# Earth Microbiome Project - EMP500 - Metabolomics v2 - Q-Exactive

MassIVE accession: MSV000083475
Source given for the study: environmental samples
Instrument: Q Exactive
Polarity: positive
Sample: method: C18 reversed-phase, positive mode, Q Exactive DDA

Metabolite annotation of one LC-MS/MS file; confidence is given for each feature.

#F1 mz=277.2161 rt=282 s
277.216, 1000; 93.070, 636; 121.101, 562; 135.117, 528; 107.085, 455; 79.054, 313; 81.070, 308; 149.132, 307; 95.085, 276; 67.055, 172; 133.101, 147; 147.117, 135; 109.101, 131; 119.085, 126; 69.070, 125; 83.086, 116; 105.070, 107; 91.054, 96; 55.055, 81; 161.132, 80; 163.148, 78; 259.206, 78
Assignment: The ion is C18H29O2+.
Fragment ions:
277.216 C18H29O2+ precursor
259.206 C18H27O+
163.148 C12H19+
161.132 C12H17+
149.132 C11H17+
119.085 C9H11+
109.101 C8H13+
107.085 C8H11+
105.070 C8H9+
95.085 C7H11+
93.070 C7H9+
91.054 C7H7+
83.086 C6H11+
81.070 C6H9+
79.054 C6H7+
69.070 C5H9+
67.055 C5H7+
55.055 C4H7+

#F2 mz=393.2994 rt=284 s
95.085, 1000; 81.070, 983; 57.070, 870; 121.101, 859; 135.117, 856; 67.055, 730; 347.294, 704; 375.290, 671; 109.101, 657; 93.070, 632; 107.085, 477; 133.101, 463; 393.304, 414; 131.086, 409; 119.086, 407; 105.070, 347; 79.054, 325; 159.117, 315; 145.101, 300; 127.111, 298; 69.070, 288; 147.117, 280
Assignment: The ion is C24H41O4+.
Fragment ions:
393.304 C24H41O4+ precursor
375.290 C24H39O3+
347.294 C23H39O2+
159.117 C12H15+
127.111 C8H15O+
119.086 C9H11+
109.101 C8H13+
107.085 C8H11+
105.070 C8H9+
95.085 C7H11+
93.070 C7H9+
81.070 C6H9+
79.054 C6H7+
69.070 C5H9+
67.055 C5H7+
57.070 C4H9+

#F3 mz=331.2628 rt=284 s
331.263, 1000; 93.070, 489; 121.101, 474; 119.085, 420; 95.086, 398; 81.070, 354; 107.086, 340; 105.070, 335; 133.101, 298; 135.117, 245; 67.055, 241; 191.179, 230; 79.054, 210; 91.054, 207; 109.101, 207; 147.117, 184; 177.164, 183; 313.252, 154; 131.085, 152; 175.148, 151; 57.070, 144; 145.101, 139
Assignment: The ion is C22H35O2+. Class: Fatty Acyls.
Fragment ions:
331.263 C22H35O2+ precursor
313.252 C22H33O+
191.179 C14H23+
177.164 C13H21+
175.148 C13H19+
119.085 C9H11+
109.101 C8H13+
107.086 C8H11+
105.070 C8H9+
95.086 C7H11+
93.070 C7H9+
91.054 C7H7+
81.070 C6H9+
79.054 C6H7+
67.055 C5H7+
57.070 C4H9+

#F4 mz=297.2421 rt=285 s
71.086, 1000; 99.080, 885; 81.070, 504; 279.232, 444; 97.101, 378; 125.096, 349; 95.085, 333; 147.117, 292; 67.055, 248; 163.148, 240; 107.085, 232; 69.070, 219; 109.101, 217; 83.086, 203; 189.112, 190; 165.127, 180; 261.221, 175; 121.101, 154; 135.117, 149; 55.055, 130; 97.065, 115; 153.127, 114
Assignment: The ion is C18H33O3+.
Fragment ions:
279.232 C18H31O2+
261.221 C18H29O+
165.127 C11H17O+
163.148 C12H19+
153.127 C10H17O+
125.096 C8H13O+
109.101 C8H13+
107.085 C8H11+
99.080 C6H11O+
97.101 C7H13+
97.065 C6H9O+
95.085 C7H11+
83.086 C6H11+
81.070 C6H9+
71.086 C5H11+
69.070 C5H9+
67.055 C5H7+
55.055 C4H7+

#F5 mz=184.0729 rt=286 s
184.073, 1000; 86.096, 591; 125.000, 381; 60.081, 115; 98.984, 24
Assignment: The ion is C5H15NO4P+.
Fragment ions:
184.073 C5H15NO4P+ precursor
125.000 C2H6O4P+
98.984 H4O4P+
86.096 C5H12N+
60.081 C3H10N+

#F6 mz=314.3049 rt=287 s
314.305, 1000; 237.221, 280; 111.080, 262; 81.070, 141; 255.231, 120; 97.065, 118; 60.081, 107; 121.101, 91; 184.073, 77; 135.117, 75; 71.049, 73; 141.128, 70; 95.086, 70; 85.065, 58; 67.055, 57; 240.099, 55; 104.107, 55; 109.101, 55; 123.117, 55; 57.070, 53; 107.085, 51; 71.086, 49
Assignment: The ion is C19H40NO2+.
Fragment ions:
314.305 C19H40NO2+ precursor
255.231 C16H31O2+
237.221 C16H29O+
141.128 C9H17O+
111.080 C7H11O+
109.101 C8H13+
107.085 C8H11+
104.107 C5H14NO+
97.065 C6H9O+
95.086 C7H11+
85.065 C5H9O+
81.070 C6H9+
71.086 C5H11+
71.049 C4H7O+
67.055 C5H7+
60.081 C3H10N+
57.070 C4H9+

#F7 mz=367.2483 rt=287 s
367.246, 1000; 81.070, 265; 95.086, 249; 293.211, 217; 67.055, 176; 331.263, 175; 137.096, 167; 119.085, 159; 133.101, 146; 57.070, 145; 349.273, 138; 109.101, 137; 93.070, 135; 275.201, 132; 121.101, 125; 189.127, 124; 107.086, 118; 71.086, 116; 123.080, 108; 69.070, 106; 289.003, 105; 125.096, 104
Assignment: The ion is C21H35O5+.
Fragment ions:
367.246 C21H35O5+ precursor
293.211 C18H29O3+
275.201 C18H27O2+
189.127 C13H17O+
137.096 C9H13O+
125.096 C8H13O+
123.080 C8H11O+
119.085 C9H11+
109.101 C8H13+
107.086 C8H11+
95.086 C7H11+
93.070 C7H9+
81.070 C6H9+
71.086 C5H11+
69.070 C5H9+
67.055 C5H7+
57.070 C4H9+

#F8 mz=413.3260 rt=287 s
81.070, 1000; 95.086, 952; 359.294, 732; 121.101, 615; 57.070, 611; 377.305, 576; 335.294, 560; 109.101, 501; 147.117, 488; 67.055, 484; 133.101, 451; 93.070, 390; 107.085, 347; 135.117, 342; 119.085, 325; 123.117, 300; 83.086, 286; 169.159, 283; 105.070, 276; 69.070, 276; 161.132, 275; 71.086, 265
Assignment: Ion C24H45O5+, likely [M+H]+ of C24H44O5; structure open. Class: Fatty Acyls.
Fragment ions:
377.305 C24H41O3+
359.294 C24H39O2+
335.294 C22H39O2+
169.159 C11H21O+
161.132 C12H17+
119.085 C9H11+
109.101 C8H13+
107.085 C8H11+
105.070 C8H9+
95.086 C7H11+
93.070 C7H9+
83.086 C6H11+
81.070 C6H9+
71.086 C5H11+
69.070 C5H9+
67.055 C5H7+
57.070 C4H9+

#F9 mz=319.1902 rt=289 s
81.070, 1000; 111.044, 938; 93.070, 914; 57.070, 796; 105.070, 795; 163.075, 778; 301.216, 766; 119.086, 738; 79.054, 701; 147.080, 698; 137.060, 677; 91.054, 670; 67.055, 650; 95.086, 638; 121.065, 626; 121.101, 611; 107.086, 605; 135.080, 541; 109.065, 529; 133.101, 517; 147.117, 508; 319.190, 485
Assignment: The ion is C19H27O4+.
Fragment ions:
319.190 C19H27O4+ precursor
163.075 C10H11O2+
147.080 C10H11O+
137.060 C8H9O2+
135.080 C9H11O+
121.065 C8H9O+
119.086 C9H11+
111.044 C6H7O2+
109.065 C7H9O+
107.086 C8H11+
105.070 C8H9+
95.086 C7H11+
93.070 C7H9+
91.054 C7H7+
81.070 C6H9+
79.054 C6H7+
67.055 C5H7+
57.070 C4H9+

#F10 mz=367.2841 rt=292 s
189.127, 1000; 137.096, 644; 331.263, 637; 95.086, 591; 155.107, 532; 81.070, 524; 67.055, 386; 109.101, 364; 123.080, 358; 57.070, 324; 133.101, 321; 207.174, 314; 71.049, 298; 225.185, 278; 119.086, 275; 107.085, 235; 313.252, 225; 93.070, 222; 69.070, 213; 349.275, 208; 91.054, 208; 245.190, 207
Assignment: The ion is C22H39O4+.
Fragment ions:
349.275 C22H37O3+
331.263 C22H35O2+
313.252 C22H33O+
225.185 C14H25O2+
207.174 C14H23O+
189.127 C13H17O+
155.107 C9H15O2+
137.096 C9H13O+
123.080 C8H11O+
119.086 C9H11+
109.101 C8H13+
107.085 C8H11+
95.086 C7H11+
93.070 C7H9+
91.054 C7H7+
81.070 C6H9+
71.049 C4H7O+
69.070 C5H9+
67.055 C5H7+
57.070 C4H9+

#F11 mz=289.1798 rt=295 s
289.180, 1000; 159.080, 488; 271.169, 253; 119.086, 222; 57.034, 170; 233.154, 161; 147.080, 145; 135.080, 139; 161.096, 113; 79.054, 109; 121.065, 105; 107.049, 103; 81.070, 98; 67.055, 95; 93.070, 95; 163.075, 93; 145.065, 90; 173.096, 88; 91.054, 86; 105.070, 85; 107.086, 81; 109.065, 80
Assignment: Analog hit: FA 18:4;O | [M+H-H2O]+ | delta +13.9793 | +O -H2. (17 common, 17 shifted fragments) That gives C18H25O3+. The formula is firmer than the structure.
Fragment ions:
289.180 C18H25O3+ precursor
271.169 C18H23O2+
233.154 C15H21O2+
173.096 C12H13O+
163.075 C10H11O2+
161.096 C11H13O+
159.080 C11H11O+
147.080 C10H11O+
145.065 C10H9O+
135.080 C9H11O+
121.065 C8H9O+
119.086 C9H11+
109.065 C7H9O+
107.086 C8H11+
107.049 C7H7O+
105.070 C8H9+
93.070 C7H9+
91.054 C7H7+
81.070 C6H9+
79.054 C6H7+
67.055 C5H7+
57.034 C3H5O+

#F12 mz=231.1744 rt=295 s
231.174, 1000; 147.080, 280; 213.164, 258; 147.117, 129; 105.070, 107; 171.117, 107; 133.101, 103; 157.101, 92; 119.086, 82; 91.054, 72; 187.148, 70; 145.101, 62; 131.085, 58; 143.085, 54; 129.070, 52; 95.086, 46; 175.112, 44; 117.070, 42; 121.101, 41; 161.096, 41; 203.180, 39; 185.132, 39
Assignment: The ion is C16H23O+.
Fragment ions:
231.174 C16H23O+ precursor
213.164 C16H21+
203.180 C15H23+
187.148 C14H19+
185.132 C14H17+
175.112 C12H15O+
171.117 C13H15+
161.096 C11H13O+
157.101 C12H13+
147.080 C10H11O+
143.085 C11H11+
129.070 C10H9+
119.086 C9H11+
117.070 C9H9+
105.070 C8H9+
95.086 C7H11+
91.054 C7H7+

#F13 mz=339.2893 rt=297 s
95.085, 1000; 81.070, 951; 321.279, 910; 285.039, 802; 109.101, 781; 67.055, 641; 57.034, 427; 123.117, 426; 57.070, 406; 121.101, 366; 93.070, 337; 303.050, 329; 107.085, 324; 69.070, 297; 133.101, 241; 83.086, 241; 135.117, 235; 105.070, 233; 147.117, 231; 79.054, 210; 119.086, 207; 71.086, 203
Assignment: The ion is C21H39O3+. Class: Fatty Acyls.
Fragment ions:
321.279 C21H37O2+
119.086 C9H11+
109.101 C8H13+
107.085 C8H11+
105.070 C8H9+
95.085 C7H11+
93.070 C7H9+
83.086 C6H11+
81.070 C6H9+
79.054 C6H7+
71.086 C5H11+
69.070 C5H9+
67.055 C5H7+
57.070 C4H9+
57.034 C3H5O+

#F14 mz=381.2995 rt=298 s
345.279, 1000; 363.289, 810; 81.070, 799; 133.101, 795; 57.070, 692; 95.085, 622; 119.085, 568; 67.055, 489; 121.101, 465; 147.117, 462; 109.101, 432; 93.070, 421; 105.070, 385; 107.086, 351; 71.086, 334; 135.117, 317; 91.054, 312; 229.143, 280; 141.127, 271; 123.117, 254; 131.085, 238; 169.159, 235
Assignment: The ion is C23H41O4+.
Fragment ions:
363.289 C23H39O3+
345.279 C23H37O2+
229.143 C12H21O4+
169.159 C11H21O+
141.127 C9H17O+
119.085 C9H11+
109.101 C8H13+
107.086 C8H11+
105.070 C8H9+
95.085 C7H11+
93.070 C7H9+
91.054 C7H7+
81.070 C6H9+
71.086 C5H11+
67.055 C5H7+
57.070 C4H9+

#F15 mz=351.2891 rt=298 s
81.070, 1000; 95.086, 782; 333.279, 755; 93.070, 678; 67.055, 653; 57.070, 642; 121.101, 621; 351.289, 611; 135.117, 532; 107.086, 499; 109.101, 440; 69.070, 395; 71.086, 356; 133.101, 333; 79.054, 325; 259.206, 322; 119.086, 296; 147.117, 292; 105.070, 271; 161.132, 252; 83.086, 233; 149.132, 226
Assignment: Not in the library, but it fragments like FA 18:3;O offset by +56.0626 = +C4H8. 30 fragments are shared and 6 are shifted. Formula C22H38O3, [M+H]+. Suggests C4H8 more (longer chain). The formula is firmer than the structure.
Fragment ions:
351.289 C22H39O3+ precursor
333.279 C22H37O2+
161.132 C12H17+
149.132 C11H17+
119.086 C9H11+
109.101 C8H13+
107.086 C8H11+
105.070 C8H9+
95.086 C7H11+
93.070 C7H9+
83.086 C6H11+
81.070 C6H9+
79.054 C6H7+
71.086 C5H11+
69.070 C5H9+
67.055 C5H7+
57.070 C4H9+

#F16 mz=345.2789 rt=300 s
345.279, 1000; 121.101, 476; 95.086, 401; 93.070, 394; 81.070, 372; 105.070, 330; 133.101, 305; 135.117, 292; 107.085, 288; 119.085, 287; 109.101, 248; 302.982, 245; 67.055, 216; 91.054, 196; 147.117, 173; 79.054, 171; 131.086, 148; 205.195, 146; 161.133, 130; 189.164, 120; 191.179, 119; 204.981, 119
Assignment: The ion is C23H37O2+.
Fragment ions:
345.279 C23H37O2+ precursor
205.195 C15H25+
191.179 C14H23+
189.164 C14H21+
161.133 C12H17+
119.085 C9H11+
109.101 C8H13+
107.085 C8H11+
105.070 C8H9+
95.086 C7H11+
93.070 C7H9+
91.054 C7H7+
81.070 C6H9+
79.054 C6H7+
67.055 C5H7+

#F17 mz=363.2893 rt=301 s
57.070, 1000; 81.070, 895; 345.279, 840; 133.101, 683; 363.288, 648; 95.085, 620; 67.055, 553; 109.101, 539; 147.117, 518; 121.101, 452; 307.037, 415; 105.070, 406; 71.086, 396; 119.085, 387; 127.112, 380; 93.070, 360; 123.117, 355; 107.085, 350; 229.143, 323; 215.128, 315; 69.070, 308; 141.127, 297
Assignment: The ion is C23H39O3+.
Fragment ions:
363.288 C23H39O3+ precursor
345.279 C23H37O2+
141.127 C9H17O+
127.112 C8H15O+
119.085 C9H11+
109.101 C8H13+
107.085 C8H11+
105.070 C8H9+
95.085 C7H11+
93.070 C7H9+
81.070 C6H9+
71.086 C5H11+
69.070 C5H9+
67.055 C5H7+
57.070 C4H9+

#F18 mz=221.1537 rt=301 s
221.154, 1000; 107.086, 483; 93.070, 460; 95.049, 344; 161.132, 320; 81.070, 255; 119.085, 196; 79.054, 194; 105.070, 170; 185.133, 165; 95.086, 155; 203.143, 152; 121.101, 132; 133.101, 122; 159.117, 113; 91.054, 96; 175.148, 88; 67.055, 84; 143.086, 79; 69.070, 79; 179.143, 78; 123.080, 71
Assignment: The ion is C14H21O2+.
Fragment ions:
221.154 C14H21O2+ precursor
203.143 C14H19O+
185.133 C14H17+
179.143 C12H19O+
175.148 C13H19+
161.132 C12H17+
159.117 C12H15+
143.086 C11H11+
123.080 C8H11O+
119.085 C9H11+
107.086 C8H11+
105.070 C8H9+
95.086 C7H11+
95.049 C6H7O+
93.070 C7H9+
91.054 C7H7+
81.070 C6H9+
79.054 C6H7+
69.070 C5H9+
67.055 C5H7+

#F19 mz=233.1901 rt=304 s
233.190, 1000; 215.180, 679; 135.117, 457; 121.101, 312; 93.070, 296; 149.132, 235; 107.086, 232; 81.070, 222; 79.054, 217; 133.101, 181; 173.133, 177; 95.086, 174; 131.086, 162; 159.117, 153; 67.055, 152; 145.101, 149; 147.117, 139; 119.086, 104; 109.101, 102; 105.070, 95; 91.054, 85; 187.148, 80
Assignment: The ion is C16H25O+.
Fragment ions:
233.190 C16H25O+ precursor
215.180 C16H23+
187.148 C14H19+
173.133 C13H17+
159.117 C12H15+
149.132 C11H17+
119.086 C9H11+
109.101 C8H13+
107.086 C8H11+
105.070 C8H9+
95.086 C7H11+
93.070 C7H9+
91.054 C7H7+
81.070 C6H9+
79.054 C6H7+
67.055 C5H7+

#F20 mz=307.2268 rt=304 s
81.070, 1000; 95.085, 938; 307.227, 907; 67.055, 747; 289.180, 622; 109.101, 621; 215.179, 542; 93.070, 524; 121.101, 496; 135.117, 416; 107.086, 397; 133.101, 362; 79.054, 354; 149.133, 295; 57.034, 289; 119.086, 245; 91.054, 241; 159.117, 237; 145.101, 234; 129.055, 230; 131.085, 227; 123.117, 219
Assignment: The ion is C19H31O3+.
Fragment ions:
307.227 C19H31O3+ precursor
215.179 C16H23+
159.117 C12H15+
149.133 C11H17+
129.055 C6H9O3+
119.086 C9H11+
109.101 C8H13+
107.086 C8H11+
95.085 C7H11+
93.070 C7H9+
91.054 C7H7+
81.070 C6H9+
79.054 C6H7+
67.055 C5H7+
57.034 C3H5O+

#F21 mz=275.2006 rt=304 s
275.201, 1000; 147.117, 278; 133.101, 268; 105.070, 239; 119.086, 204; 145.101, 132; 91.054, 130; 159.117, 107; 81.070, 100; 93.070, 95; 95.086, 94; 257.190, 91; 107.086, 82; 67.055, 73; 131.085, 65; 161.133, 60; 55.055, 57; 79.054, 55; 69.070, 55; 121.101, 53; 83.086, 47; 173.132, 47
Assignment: The ion is C18H27O2+. Class: Fatty Acyls.
Fragment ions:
275.201 C18H27O2+ precursor
257.190 C18H25O+
173.132 C13H17+
161.133 C12H17+
159.117 C12H15+
119.086 C9H11+
107.086 C8H11+
105.070 C8H9+
95.086 C7H11+
93.070 C7H9+
91.054 C7H7+
83.086 C6H11+
81.070 C6H9+
79.054 C6H7+
69.070 C5H9+
67.055 C5H7+
55.055 C4H7+

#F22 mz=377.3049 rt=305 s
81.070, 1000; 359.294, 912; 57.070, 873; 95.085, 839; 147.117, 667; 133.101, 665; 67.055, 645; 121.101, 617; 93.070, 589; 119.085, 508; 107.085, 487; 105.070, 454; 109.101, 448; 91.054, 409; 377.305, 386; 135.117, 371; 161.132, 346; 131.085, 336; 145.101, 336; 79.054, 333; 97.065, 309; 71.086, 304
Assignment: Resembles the [M+H-2H2O]+ spectrum of FA 18:2;O3 (m/z 293.2111); the precursor differs by +C6H12. 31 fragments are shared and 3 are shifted. That gives C24H41O3+. Probably C6H12 more (longer chain); the site is not known. The scaffold is a hypothesis.
Fragment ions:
377.305 C24H41O3+ precursor
359.294 C24H39O2+
161.132 C12H17+
119.085 C9H11+
109.101 C8H13+
107.085 C8H11+
105.070 C8H9+
97.065 C6H9O+
95.085 C7H11+
93.070 C7H9+
91.054 C7H7+
81.070 C6H9+
79.054 C6H7+
67.055 C5H7+

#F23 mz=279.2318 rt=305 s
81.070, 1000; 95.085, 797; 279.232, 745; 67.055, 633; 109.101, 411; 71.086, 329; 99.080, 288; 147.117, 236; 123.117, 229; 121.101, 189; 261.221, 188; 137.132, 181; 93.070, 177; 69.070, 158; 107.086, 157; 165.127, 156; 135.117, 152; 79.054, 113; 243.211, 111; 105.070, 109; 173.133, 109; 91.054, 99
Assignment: The ion is C18H31O2+. Class: Fatty Acyls.
Fragment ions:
279.232 C18H31O2+ precursor
261.221 C18H29O+
243.211 C18H27+
165.127 C11H17O+
137.132 C10H17+
109.101 C8H13+
107.086 C8H11+
105.070 C8H9+
99.080 C6H11O+
95.085 C7H11+
93.070 C7H9+
91.054 C7H7+
81.070 C6H9+
79.054 C6H7+
71.086 C5H11+
69.070 C5H9+
67.055 C5H7+

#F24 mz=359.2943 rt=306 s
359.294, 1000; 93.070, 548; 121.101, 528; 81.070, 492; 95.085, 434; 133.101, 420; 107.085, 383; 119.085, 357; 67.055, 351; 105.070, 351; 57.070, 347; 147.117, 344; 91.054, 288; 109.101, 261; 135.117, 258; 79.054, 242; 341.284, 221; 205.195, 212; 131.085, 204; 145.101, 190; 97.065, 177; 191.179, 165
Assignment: The ion is C24H39O2+.
Fragment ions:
359.294 C24H39O2+ precursor
341.284 C24H37O+
205.195 C15H25+
191.179 C14H23+
119.085 C9H11+
109.101 C8H13+
107.085 C8H11+
105.070 C8H9+
97.065 C6H9O+
95.085 C7H11+
93.070 C7H9+
91.054 C7H7+
81.070 C6H9+
79.054 C6H7+
67.055 C5H7+
57.070 C4H9+

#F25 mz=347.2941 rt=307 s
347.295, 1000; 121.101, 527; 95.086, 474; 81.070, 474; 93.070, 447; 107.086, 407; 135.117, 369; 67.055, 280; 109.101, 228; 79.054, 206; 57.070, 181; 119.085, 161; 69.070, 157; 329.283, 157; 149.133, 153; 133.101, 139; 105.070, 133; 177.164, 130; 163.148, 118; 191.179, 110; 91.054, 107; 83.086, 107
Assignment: The ion is C23H39O2+.
Fragment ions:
347.295 C23H39O2+ precursor
329.283 C23H37O+
191.179 C14H23+
177.164 C13H21+
163.148 C12H19+
149.133 C11H17+
119.085 C9H11+
109.101 C8H13+
107.086 C8H11+
105.070 C8H9+
95.086 C7H11+
93.070 C7H9+
91.054 C7H7+
83.086 C6H11+
81.070 C6H9+
79.054 C6H7+
69.070 C5H9+
67.055 C5H7+
57.070 C4H9+
